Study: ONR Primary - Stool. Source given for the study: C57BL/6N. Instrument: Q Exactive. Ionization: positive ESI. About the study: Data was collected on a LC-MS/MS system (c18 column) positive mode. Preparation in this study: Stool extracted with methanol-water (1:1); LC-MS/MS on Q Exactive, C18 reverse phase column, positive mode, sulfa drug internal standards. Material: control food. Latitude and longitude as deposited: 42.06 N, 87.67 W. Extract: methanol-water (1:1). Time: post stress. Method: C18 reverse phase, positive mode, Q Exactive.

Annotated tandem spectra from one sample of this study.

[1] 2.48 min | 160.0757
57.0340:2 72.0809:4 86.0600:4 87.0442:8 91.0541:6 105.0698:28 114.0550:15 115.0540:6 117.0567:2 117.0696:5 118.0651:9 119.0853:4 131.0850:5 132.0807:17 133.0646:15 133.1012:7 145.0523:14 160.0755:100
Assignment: The ion is C10H10NO+. May be an in-source fragment. Confidence 1.00.
Assigned peaks: 57.0340 C3H5O+ (C7H5N lost) | 91.0541 C7H7+ (C3H3NO lost) | 105.0698 C8H9+ (C2HNO lost) | 115.0540 C9H7+ (CH3NO lost) | 117.0696 C9H9+ (HNCO lost) | 118.0651 C8H8N+ (C2H2O lost) | 132.0807 C9H10N+ (CO lost) | 133.0646 C9H9O+ (HCN lost) | 145.0523 C9H7NO+• | 160.0755 precursor

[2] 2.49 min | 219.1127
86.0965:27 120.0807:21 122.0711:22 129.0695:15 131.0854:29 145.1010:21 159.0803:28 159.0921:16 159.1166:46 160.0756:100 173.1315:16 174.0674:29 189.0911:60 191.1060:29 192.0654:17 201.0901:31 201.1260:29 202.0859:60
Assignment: Likely formula C12H14N2O2 ([M+H]+, ion C12H15N2O2+). Confidence 0.99.
Assigned peaks: 120.0807 C8H10N+ (C4H5NO2 lost) | 129.0695 C10H9+ (C2H6N2O2 lost) | 131.0854 C10H11+ (C2H4N2O2 lost) | 145.1010 C11H13+ (CH2N2O2 lost) | 159.0803 C11H11O+ (CH4N2O lost) | 159.0921 C10H11N2+ (C2H4O2 lost) | 160.0756 C10H10NO+ (C2H5NO lost) | 174.0674 C11H10O2+• | 202.0859 C12H12NO2+ (NH3 lost)

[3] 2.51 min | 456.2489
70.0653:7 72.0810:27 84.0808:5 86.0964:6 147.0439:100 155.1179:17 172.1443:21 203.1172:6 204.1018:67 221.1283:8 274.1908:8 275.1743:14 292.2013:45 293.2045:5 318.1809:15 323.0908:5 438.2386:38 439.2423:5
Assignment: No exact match. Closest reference: Dicoumaroyl Spermidine, O=C(C=Cc1ccc(O)cc1)NCCCCNCCCNC(=O)C=Cc1ccc(O)cc1 ([M+H]+ 438.2387), shifted by +18.0106 (+H2O). 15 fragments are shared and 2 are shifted. Ion formula C25H34N3O5+. Treat the relationship as a lead only.
Assigned peaks: 72.0810 C4H10N+ | 147.0439 C9H7O2+ | 172.1443 C8H18N3O+ | 203.1172 C12H15N2O+ | 204.1018 C12H14NO2+ | 221.1283 C12H17N2O2+ | 274.1908 C16H24N3O+ (C9H10O4 lost) | 275.1743 C16H23N2O2+ (C9H11NO3 lost) | 292.2013 C16H26N3O2+ (C9H8O3 lost) | 438.2386 C25H32N3O4+ (H2O lost)

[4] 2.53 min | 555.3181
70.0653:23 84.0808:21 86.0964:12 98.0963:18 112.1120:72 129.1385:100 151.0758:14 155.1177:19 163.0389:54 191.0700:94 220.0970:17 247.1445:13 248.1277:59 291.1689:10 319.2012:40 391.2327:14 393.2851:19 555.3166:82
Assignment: Likely formula C30H42N4O6 ([M+H]+, ion C30H43N4O6+). Confidence 0.95.
Assigned peaks: 70.0653 C4H8N+ | 84.0808 C5H10N+ | 86.0964 C5H12N+ | 98.0963 C6H12N+ | 112.1120 C7H14N+ | 129.1385 C7H17N2+ | 151.0758 C9H11O2+ | 155.1177 C8H15N2O+ | 163.0389 C9H7O3+ | 191.0700 C11H11O3+ | 220.0970 C12H14NO3+ | 247.1445 C14H19N2O2+ | 248.1277 C14H18NO3+ | 291.1689 C16H23N2O3+ | 319.2012 C18H27N2O3+ | 391.2327 C20H31N4O4+ (C10H12O2 lost) | 393.2851 C21H37N4O3+ (C9H6O3 lost) | 555.3166 precursor

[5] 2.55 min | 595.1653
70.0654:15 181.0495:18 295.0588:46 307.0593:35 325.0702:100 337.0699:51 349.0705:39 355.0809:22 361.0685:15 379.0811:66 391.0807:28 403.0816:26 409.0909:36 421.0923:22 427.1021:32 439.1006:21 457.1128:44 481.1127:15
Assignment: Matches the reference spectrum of Vicenin 2. Formula C27H30O15, ion [M+H]+, structure OC1C(CO)OC(c2c(O)c(C3OC(CO)C(O)C(O)C3O)c3oc(-c4ccc(O)cc4)cc(=O)c3c2O)C(O)C1O. The spectrum does not separate it from 5,7-dihydroxy-3-(4-hydroxyphenyl)-6,8-bis[3,4,5-trihydroxy-6-(hydroxymethyl)oxan-2-yl]chromen-4-one (O=c1c(-c2ccc(O)cc2)coc2c(C3OC(CO)C(O)C(O)C3O)c(O)c(C3OC(CO)C(O)C(O)C3O)c(O)c12). Compound class: Phenylpropanoids and polyketides / Flavonoids.
Assigned peaks: 295.0588 C17H11O5+ | 307.0593 C18H11O5+ | 325.0702 C18H13O6+ | 337.0699 C19H13O6+ | 355.0809 C19H15O7+ | 427.1021 C22H19O9+ (C5H12O6 lost) | 457.1128 C23H21O10+ (C4H10O5 lost) | 481.1127 C25H21O10+ (C2H10O5 lost)

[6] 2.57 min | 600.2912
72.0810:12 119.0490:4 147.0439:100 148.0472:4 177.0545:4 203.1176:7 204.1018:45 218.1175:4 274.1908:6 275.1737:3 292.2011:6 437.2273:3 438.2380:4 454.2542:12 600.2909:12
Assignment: Level 3: related to the [M+H]+ ion of Dicoumaroyl Spermidine, O=C(C=Cc1ccc(O)cc1)NCCCCNCCCNC(=O)C=Cc1ccc(O)cc1, with +C6H10O5 (+162.0528 Da). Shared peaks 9, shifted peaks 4. Ion C31H42N3O9+, neutral C31H41N3O9. Treat the relationship as a lead only.
Assigned peaks: 72.0810 C4H10N+ | 119.0490 C8H7O+ | 147.0439 C9H7O2+ | 203.1176 C12H15N2O+ | 204.1018 C12H14NO2+ | 274.1908 C16H24N3O+ | 292.2011 C16H26N3O2+ | 437.2273 C22H33N2O7+ (C9H9NO2 lost) | 438.2380 C25H32N3O4+ (C6H10O5 lost) | 454.2542 C22H36N3O7+ (C9H6O2 lost) | 600.2909 precursor

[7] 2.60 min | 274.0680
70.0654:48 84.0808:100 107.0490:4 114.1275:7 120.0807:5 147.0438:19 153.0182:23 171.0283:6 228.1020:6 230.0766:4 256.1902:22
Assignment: The ion is C12H13NNaO5+. This ion alone may not settle the call. Confidence 0.91.
Assigned peaks: 70.0654 C4H8N+ | 84.0808 C5H10N+ (C7H3NaO5 lost) | 107.0490 C7H7O+ (C5H6NNaO4 lost) | 120.0807 C8H10N+ (C4H3NaO5 lost) | 147.0438 C9H7O2+ (C3H6NNaO3 lost) | 153.0182 C7H5O4+ (C5H8NNaO lost) | 171.0283 C7H7O5+ (C5H6NNa lost)

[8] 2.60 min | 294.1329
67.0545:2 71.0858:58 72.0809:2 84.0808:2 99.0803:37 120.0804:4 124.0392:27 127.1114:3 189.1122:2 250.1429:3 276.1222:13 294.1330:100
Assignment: The ion is C15H20NO5+. Confidence 0.99.
Assigned peaks: 71.0858 C5H11+ | 99.0803 C6H11O+ (C9H9NO4 lost) | 120.0804 C8H10N+ (C7H10O5 lost) | 124.0392 C6H6NO2+ (C9H14O3 lost) | 127.1114 C8H15O+ (C7H5NO4 lost) | 250.1429 C14H20NO3+ (CO2 lost) | 276.1222 C15H18NO4+ (H2O lost) | 294.1330 precursor

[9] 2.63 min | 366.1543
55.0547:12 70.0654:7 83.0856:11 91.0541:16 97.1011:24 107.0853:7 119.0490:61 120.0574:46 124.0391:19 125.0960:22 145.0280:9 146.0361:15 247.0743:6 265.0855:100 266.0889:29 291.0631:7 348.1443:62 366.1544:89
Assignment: Ion formula probably C18H24NO7+. Confidence 0.54.
Assigned peaks: 55.0547 C4H7+ | 70.0654 C4H8N+ | 83.0856 C6H11+ | 91.0541 C7H7+ | 97.1011 C7H13+ | 107.0853 C8H11+ | 119.0490 C8H7O+ | 120.0574 C8H8O+• | 124.0391 C6H6NO2+ | 125.0960 C8H13O+ | 145.0280 C9H5O2+ | 146.0361 C9H6O2+• | 247.0743 C17H11O2+ (CH13NO5 lost) | 265.0855 C17H13O3+ (CH11NO4 lost) | 348.1443 C18H22NO6+ (H2O lost) | 366.1544 precursor
Possible structures for C18H23NO7 [M+H]+ (probability): O=C(O)CCCCCCCC(=O)Oc1cccc(C(=O)NCC(=O)O)c1 (in silico): 0.13 | something else: 0.87

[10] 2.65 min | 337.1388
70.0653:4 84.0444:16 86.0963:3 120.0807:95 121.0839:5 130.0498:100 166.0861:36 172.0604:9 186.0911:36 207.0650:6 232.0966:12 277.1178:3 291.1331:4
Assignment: Likely formula C16H20N2O6 ([M+H]+, ion C16H21N2O6+). Class: Carboxylic acids and derivatives. Confidence 0.98.
Assigned peaks: 84.0444 C4H6NO+ | 120.0807 C8H10N+ | 130.0498 C5H8NO3+ | 166.0861 C9H12NO2+ (C7H9NO4 lost) | 172.0604 C7H10NO4+ (C9H11NO2 lost) | 186.0911 C12H12NO+ (C4H9NO5 lost) | 207.0650 C11H11O4+ (C5H10N2O2 lost) | 232.0966 C13H14NO3+ (C3H7NO3 lost) | 291.1331 C15H19N2O4+ (CH2O2 lost)
Possible structures for C16H20N2O6 [M+H]+ (probability): CC(=O)NC(CCC(=O)NC(Cc1ccccc1)C(=O)O)C(=O)O (in silico): 0.19 | something else: 0.81

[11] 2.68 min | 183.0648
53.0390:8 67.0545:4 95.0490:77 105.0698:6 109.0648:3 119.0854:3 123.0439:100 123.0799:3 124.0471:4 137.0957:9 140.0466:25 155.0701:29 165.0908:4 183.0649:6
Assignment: Syringaldehyde, C9H10O4, [M+H]+, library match (level 2). SMILES COc1cc(C=O)cc(OC)c1O A positional isomer or stereoisomer could give the same spectrum. Compound class: Phenols.
Assigned peaks: 53.0390 C4H5+ (C5H6O4 lost) | 67.0545 C5H7+ (C4H4O4 lost) | 95.0490 C6H7O+ (C3H4O3 lost) | 123.0439 C7H7O2+ (C2H4O2 lost) | 140.0466 C7H8O3+• | 155.0701 C8H11O3+ (CO lost) | 183.0649 precursor

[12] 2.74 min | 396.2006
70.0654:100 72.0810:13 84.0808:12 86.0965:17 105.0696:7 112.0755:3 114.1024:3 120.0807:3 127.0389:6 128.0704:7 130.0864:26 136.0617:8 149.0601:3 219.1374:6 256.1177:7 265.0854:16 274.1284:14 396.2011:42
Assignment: Precursor ion composition C20H30NO7+; no structure assigned.
Assigned peaks: 105.0696 C8H9+ | 127.0389 C6H7O3+ | 219.1374 C14H19O2+ (C6H11NO5 lost) | 256.1177 C12H18NO5+ (C8H12O2 lost) | 265.0854 C17H13O3+ (C3H17NO4 lost) | 274.1284 C12H20NO6+ (C8H10O lost) | 396.2011 precursor

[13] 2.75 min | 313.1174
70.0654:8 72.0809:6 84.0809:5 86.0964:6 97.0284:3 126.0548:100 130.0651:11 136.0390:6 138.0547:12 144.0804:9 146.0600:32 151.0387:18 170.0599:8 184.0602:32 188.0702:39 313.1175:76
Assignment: Likely formula C17H16N2O4 ([M+H]+, ion C17H17N2O4+). Confidence 0.98.
Assigned peaks: 70.0654 C4H8N+ | 72.0809 C4H10N+ | 84.0809 C5H10N+ | 126.0548 C6H8NO2+ (C11H9NO2 lost) | 130.0651 C9H8N+ (C8H9NO4 lost) | 136.0390 C7H6NO2+ (C10H11NO2 lost) | 138.0547 C7H8NO2+ (C10H9NO2 lost) | 144.0804 C10H10N+ (C7H7NO4 lost) | 146.0600 C9H8NO+ (C8H9NO3 lost) | 151.0387 C8H7O3+ (C9H10N2O lost) | 170.0599 C11H8NO+ (C6H9NO3 lost) | 184.0602 C8H10NO4+ (C9H7N lost) | 188.0702 C11H10NO2+ (C6H7NO2 lost) | 313.1175 precursor
Possible structures for C17H16N2O4 [M+H]+ (probability): Calipyridone C, Cc1cc(O)cc(=O)n1C(Cc1c[nH]c2ccccc12)C(=O)O: 0.50 | 2-(2,6-dihydroxyanilino)-3-(1H-indol-3-yl)propanoic acid, O=C(O)C(Cc1c[nH]c2ccccc12)Nc1c(O)cccc1O: 0.03 | something else: 0.47

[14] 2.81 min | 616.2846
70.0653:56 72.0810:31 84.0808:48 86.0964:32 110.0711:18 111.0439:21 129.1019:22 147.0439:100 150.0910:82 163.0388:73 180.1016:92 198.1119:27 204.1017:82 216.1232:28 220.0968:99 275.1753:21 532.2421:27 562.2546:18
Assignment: Likely formula C31H41N3O10 ([M+H]+, ion C31H42N3O10+). Confidence 0.91.
Assigned peaks: 70.0653 C4H8N+ | 72.0810 C4H10N+ | 84.0808 C5H10N+ | 86.0964 C5H12N+ | 110.0711 C5H8N3+ | 111.0439 C6H7O2+ | 129.1019 C6H13N2O+ | 147.0439 C9H7O2+ | 150.0910 C9H12NO+ | 163.0388 C9H7O3+ | 180.1016 C10H14NO2+ | 198.1119 C10H16NO3+ | 204.1017 C12H14NO2+ | 216.1232 C10H18NO4+ | 220.0968 C12H14NO3+ | 275.1753 C16H23N2O2+ | 532.2421 C30H34N3O6+ (CH8O4 lost) | 562.2546 C31H36N3O7+ (3 H2O lost)
Possible structures for C31H41N3O10 [M+H]+ (probability): O=C(C=Cc1ccc(O)cc1)NCCCN(CCCCNCC(=O)C(O)C(O)C(O)CO)C(=O)C=Cc1ccc(O)c(O)c1 (in silico): 0.12 | something else: 0.88

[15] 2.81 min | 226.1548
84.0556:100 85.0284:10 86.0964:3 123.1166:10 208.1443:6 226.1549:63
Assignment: Likely formula C11H19N3O2 ([M+H]+, ion C11H20N3O2+). Confidence 0.84.
Assigned peaks: 84.0556 C3H6N3+ (C8H14O2 lost) | 85.0284 C4H5O2+ (C7H15N3 lost) | 123.1166 C9H15+ (C2H5N3O2 lost) | 208.1443 C11H18N3O+ (H2O lost) | 226.1549 precursor
Possible structures for C11H19N3O2 [M+H]+ (probability): CC(C)=CCCC(C(=O)O)C1CNC(N)=N1: 0.18 | CC1CCCC(C2CNC(N)=N2)C(=O)OC1: 0.05 | something else: 0.77

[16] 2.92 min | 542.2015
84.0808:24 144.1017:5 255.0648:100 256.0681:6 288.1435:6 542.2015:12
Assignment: The ion is C28H32NO10+. Class: Isoflavonoids. Confidence 0.99.
Assigned peaks: 84.0808 C5H10N+ | 144.1017 C7H14NO2+ | 255.0648 C15H11O4+ | 288.1435 C13H22NO6+ | 542.2015 precursor

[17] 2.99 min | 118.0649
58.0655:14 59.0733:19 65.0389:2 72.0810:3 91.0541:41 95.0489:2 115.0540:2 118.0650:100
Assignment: The ion is C8H8N+. Confidence 1.00.
Assigned peaks: 65.0389 C5H5+ (C3H3N lost) | 91.0541 C7H7+ (HCN lost) | 118.0650 precursor

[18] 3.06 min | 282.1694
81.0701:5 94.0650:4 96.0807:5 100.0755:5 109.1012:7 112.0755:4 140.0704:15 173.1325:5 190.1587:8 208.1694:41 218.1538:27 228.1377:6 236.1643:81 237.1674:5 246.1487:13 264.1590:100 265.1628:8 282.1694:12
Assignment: Likely formula C15H23NO4 ([M+H]+, ion C15H24NO4+). Confidence 0.84.
Assigned peaks: 81.0701 C6H9+ | 94.0650 C6H8N+ (C9H16O4 lost) | 96.0807 C6H10N+ (C9H14O4 lost) | 100.0755 C5H10NO+ (C10H14O3 lost) | 109.1012 C8H13+ (C7H11NO4 lost) | 112.0755 C6H10NO+ (C9H14O3 lost) | 140.0704 C7H10NO2+ (C8H14O2 lost) | 173.1325 C13H17+ (C2H7NO4 lost) | 190.1587 C13H20N+ (C2H4O4 lost) | 208.1694 C13H22NO+ (C2H2O3 lost) | 218.1538 C14H20NO+ (CH2O2 + H2O lost) | 228.1377 C15H18NO+ (3 H2O lost) | 236.1643 C14H22NO2+ (CH2O2 lost) | 246.1487 C15H20NO2+ (2 H2O lost) | 264.1590 C15H22NO3+ (H2O lost) | 282.1694 precursor
Possible structures for C15H23NO4 [M+H]+ (probability): Myxofacycline C, CC(C)CCCCC(=O)c1cc(CCCC(=O)O)no1: 0.09 | CCC1C(=O)NC(C=O)(C(O)C2C=CCCC2)C1(C)O: 0.07 | Dainic Acid A, CC(C)=CCC=C(C)C1CNC(C(=O)O)C1CC(=O)O: 0.06 | CC12OC(=O)C1(CC1CCCCC1)NC(=O)C2CCO (in silico): 0.04 | CC=CCCCCC(O)C12NC(=O)C(C)C1(C)OC2=O: 0.04 | something else: 0.70

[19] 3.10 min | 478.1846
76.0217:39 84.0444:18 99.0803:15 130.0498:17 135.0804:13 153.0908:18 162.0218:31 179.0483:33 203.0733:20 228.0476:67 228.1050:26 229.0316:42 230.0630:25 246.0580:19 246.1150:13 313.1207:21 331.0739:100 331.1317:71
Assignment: Likely formula C19H31N3O9S ([M+H]+, ion C19H32N3O9S+). Class: Carboxylic acids and derivatives. Confidence 0.92.
Assigned peaks: 76.0217 C2H6NS+ | 84.0444 C4H6NO+ | 99.0803 C6H11O+ | 130.0498 C5H8NO3+ | 135.0804 C9H11O+ | 153.0908 C9H13O2+ | 162.0218 C5H8NO3S+ | 203.0733 C9H15O3S+ | 228.0476 C13H10NOS+ | 228.1050 C11H18NO2S+ | 229.0316 C13H9O2S+ | 230.0630 C13H12NOS+ | 246.0580 C13H12NO2S+ | 246.1150 C11H20NO3S+ | 313.1207 C14H21N2O4S+ (C5H11NO5 lost) | 331.0739 C16H15N2O4S+ (C3H17NO5 lost) | 331.1317 C14H23N2O5S+ (C5H9NO4 lost)
Possible structures for C19H31N3O9S [M+H]+ (probability): CCCCCC(=O)CC(SCC(NC(=O)CCC(N)C(=O)O)C(=O)NCC(=O)O)C(=O)O (in silico): 0.06 | CCCCCC(=O)C(CC(=O)O)SCC(NC(=O)CCC(N)C(=O)O)C(=O)NCC(=O)O (in silico): 0.04 | something else: 0.90

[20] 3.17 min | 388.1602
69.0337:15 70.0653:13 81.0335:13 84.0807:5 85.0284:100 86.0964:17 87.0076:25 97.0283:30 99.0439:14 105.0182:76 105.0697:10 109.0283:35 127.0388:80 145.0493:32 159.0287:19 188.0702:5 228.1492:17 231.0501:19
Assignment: Likely formula C17H22O9 ([M+NH4]+, ion C17H26NO9+). Class: Organooxygen compounds. Confidence 0.97.
Assigned peaks: 69.0337 C4H5O+ | 81.0335 C5H5O+ | 85.0284 C4H5O2+ | 87.0076 C3H3O3+ | 97.0283 C5H5O2+ | 99.0439 C5H7O2+ | 105.0182 C3H5O4+ | 105.0697 C8H9+ | 109.0283 C6H5O2+ | 127.0388 C6H7O3+ | 145.0493 C6H9O4+ | 159.0287 C6H7O5+ | 188.0702 C11H10NO2+ | 231.0501 C9H11O7+ (C8H15NO2 lost)
Possible structures for C17H22O9 [M+NH4]+ (probability): O=C(O)CC(=O)OCC1OC(OCCc2ccccc2)C(O)C(O)C1O (in silico): 0.15 | something else: 0.85

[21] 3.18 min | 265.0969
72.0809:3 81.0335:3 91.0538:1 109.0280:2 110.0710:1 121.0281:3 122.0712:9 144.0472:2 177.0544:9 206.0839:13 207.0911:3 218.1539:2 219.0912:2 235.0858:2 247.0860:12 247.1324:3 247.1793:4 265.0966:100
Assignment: The ion is C16H13N2O2+. Confidence 0.94.
Assigned peaks: 81.0335 C5H5O+ (C11H8N2O lost) | 91.0538 C7H7+ (C9H6N2O2 lost) | 109.0280 C6H5O2+ (C10H8N2 lost) | 121.0281 C7H5O2+ (C9H8N2 lost) | 206.0839 C14H10N2+• | 207.0911 C14H11N2+ (C2H2O2 lost) | 219.0912 C15H11N2+ (CH2O2 lost) | 235.0858 C15H11N2O+ (CH2O lost) | 247.0860 C16H11N2O+ (H2O lost) | 265.0966 precursor
Possible structures for C16H12N2O2 [M+H]+ (probability): Perlolyrine, OCc1ccc(-c2nccc3c2[nH]c2ccccc23)o1: 0.46 | OCc1ccc(-c2nccc3[nH]c4ccccc4c23)o1: 0.08 | [2-(9H-pyrido[3,4-b]indol-1-yl)furan-3-yl]methanol, OCc1ccoc1-c1nccc2c1[nH]c1ccccc12: 0.06 | something else: 0.40

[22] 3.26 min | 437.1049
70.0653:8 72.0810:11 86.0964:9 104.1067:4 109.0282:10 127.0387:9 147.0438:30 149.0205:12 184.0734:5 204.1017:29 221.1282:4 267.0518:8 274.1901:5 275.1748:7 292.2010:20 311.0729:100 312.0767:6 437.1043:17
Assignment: Likely formula C18H22O11 ([M+Na]+, ion C18H22NaO11+). Confidence 0.95.
Assigned peaks: 109.0282 C6H5O2+ | 127.0387 C6H7O3+ | 147.0438 C9H7O2+ | 149.0205 C6H6NaO3+ | 311.0729 C12H16NaO8+ (C6H6O3 lost) | 437.1043 precursor

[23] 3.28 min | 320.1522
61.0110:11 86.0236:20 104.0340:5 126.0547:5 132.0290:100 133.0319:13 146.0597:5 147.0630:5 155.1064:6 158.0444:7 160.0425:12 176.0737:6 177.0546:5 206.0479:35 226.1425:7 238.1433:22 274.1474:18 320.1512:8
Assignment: Likely formula C14H25NO5S ([M+H]+, ion C14H26NO5S+). Confidence 0.90.
Assigned peaks: 61.0110 C2H5S+ | 86.0236 C3H4NO2+ | 104.0340 C3H6NO3+ | 126.0547 C6H8NO2+ (C8H18O3S lost) | 132.0290 C4H6NO4+ (C10H20OS lost) | 146.0597 C9H8NO+ (C5H18O4S lost) | 155.1064 C9H15O2+ (C5H11NO3S lost) | 158.0444 C6H8NO4+ (C8H18OS lost) | 160.0425 C6H10NO2S+ (C8H16O3 lost) | 176.0737 C7H14NO2S+ (C7H12O3 lost) | 206.0479 C7H12NO4S+ (C7H14O lost) | 238.1433 C13H20NO3+ (CH6O2S lost) | 274.1474 C13H24NO3S+ (CH2O2 lost) | 320.1512 precursor
Possible structures for C14H25NO5S [M+H]+ (probability): CCCCCC(=O)CC(NC(CCSC)C(=O)O)C(=O)O (in silico): 0.17 | something else: 0.83

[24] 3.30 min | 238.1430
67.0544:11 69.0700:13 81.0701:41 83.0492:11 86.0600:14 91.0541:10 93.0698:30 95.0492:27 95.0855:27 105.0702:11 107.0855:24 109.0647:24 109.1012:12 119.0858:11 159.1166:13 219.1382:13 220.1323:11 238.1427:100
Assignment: The ion is C13H20NO3+. Confidence 0.99. Co-elutes with 23, which gives this ion as a fragment: possibly formed in the source.
Assigned peaks: 67.0544 C5H7+ (C8H13NO3 lost) | 69.0700 C5H9+ (C8H11NO3 lost) | 81.0701 C6H9+ (C7H11NO3 lost) | 83.0492 C5H7O+ (C8H13NO2 lost) | 86.0600 C4H8NO+ (C9H12O2 lost) | 91.0541 C7H7+ (C6H13NO3 lost) | 93.0698 C7H9+ (C6H11NO3 lost) | 95.0492 C6H7O+ (C7H13NO2 lost) | 95.0855 C7H11+ (C6H9NO3 lost) | 105.0702 C8H9+ (C5H11NO3 lost) | 107.0855 C8H11+ (C5H9NO3 lost) | 109.0647 C7H9O+ (C6H11NO2 lost) | 109.1012 C8H13+ (C5H7NO3 lost) | 119.0858 C9H11+ (C4H9NO3 lost) | 159.1166 C12H15+ (CH5NO3 lost) | 220.1323 C13H18NO2+ (H2O lost) | 238.1427 precursor

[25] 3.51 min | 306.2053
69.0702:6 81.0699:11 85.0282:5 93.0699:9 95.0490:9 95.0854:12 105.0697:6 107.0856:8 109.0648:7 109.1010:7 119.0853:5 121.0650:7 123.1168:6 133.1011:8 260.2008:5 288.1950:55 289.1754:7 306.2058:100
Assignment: The ion is C18H28NO3+. Confidence 0.99.
Assigned peaks: 69.0702 C5H9+ | 81.0699 C6H9+ | 85.0282 C4H5O2+ | 93.0699 C7H9+ | 95.0490 C6H7O+ | 95.0854 C7H11+ | 105.0697 C8H9+ | 107.0856 C8H11+ (C10H17NO3 lost) | 109.0648 C7H9O+ (C11H19NO2 lost) | 109.1010 C8H13+ (C10H15NO3 lost) | 119.0853 C9H11+ (C9H17NO3 lost) | 121.0650 C8H9O+ (C10H19NO2 lost) | 123.1168 C9H15+ (C9H13NO3 lost) | 133.1011 C10H13+ (C8H15NO3 lost) | 260.2008 C17H26NO+ (CH2O2 lost) | 288.1950 C18H26NO2+ (H2O lost) | 306.2058 precursor

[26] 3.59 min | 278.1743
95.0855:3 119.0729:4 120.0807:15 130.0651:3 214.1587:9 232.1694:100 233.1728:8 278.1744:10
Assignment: Likely formula C16H23NO3 ([M+H]+, ion C16H24NO3+). Class: Carboxylic acids and derivatives. Confidence 0.99.
Assigned peaks: 120.0807 C8H10N+ (C8H14O3 lost) | 214.1587 C15H20N+ (CH2O2 + H2O lost) | 232.1694 C15H22NO+ (CH2O2 lost) | 278.1744 precursor
Possible structures for C16H23NO3 [M+H]+ (probability): CCCCCC(=O)CNC(Cc1ccccc1)C(=O)O (in silico): 0.18 | something else: 0.82

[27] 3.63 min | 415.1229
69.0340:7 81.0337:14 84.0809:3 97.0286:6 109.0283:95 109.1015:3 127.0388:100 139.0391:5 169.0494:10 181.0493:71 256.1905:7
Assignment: Ion formula probably C18H23O11+. Confidence 0.80.
Assigned peaks: 69.0340 C4H5O+ | 81.0337 C5H5O+ | 97.0286 C5H5O2+ | 109.0283 C6H5O2+ | 127.0388 C6H7O3+ | 139.0391 C7H7O3+ | 169.0494 C8H9O4+ | 181.0493 C9H9O4+

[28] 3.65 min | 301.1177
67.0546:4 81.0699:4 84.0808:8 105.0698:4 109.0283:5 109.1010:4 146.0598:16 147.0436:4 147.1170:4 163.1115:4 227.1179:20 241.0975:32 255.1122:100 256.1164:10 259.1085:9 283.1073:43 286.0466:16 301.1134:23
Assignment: The ion is C16H17N2O4+. Confidence 1.00.
Assigned peaks: 81.0699 C6H9+ | 84.0808 C5H10N+ | 109.0283 C6H5O2+ (C10H12N2O2 lost) | 146.0598 C9H8NO+ (C7H9NO3 lost) | 147.0436 C9H7O2+ (C7H10N2O2 lost) | 227.1179 C14H15N2O+ (C2H2O3 lost) | 241.0975 C14H13N2O2+ (C2H4O2 lost) | 255.1122 C15H15N2O2+ (CH2O2 lost) | 259.1085 C14H15N2O3+ (C2H2O lost) | 283.1073 C16H15N2O3+ (H2O lost)

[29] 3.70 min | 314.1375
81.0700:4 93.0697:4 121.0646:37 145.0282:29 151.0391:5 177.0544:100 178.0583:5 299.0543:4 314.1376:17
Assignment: The ion is C18H20NO4+. Class: Phenols. Confidence 1.00.
Assigned peaks: 93.0697 C7H9+ | 121.0646 C8H9O+ (C10H11NO3 lost) | 145.0282 C9H5O2+ (C9H15NO2 lost) | 151.0391 C8H7O3+ (C10H13NO lost) | 177.0544 C10H9O3+ (C8H11NO lost) | 314.1376 precursor
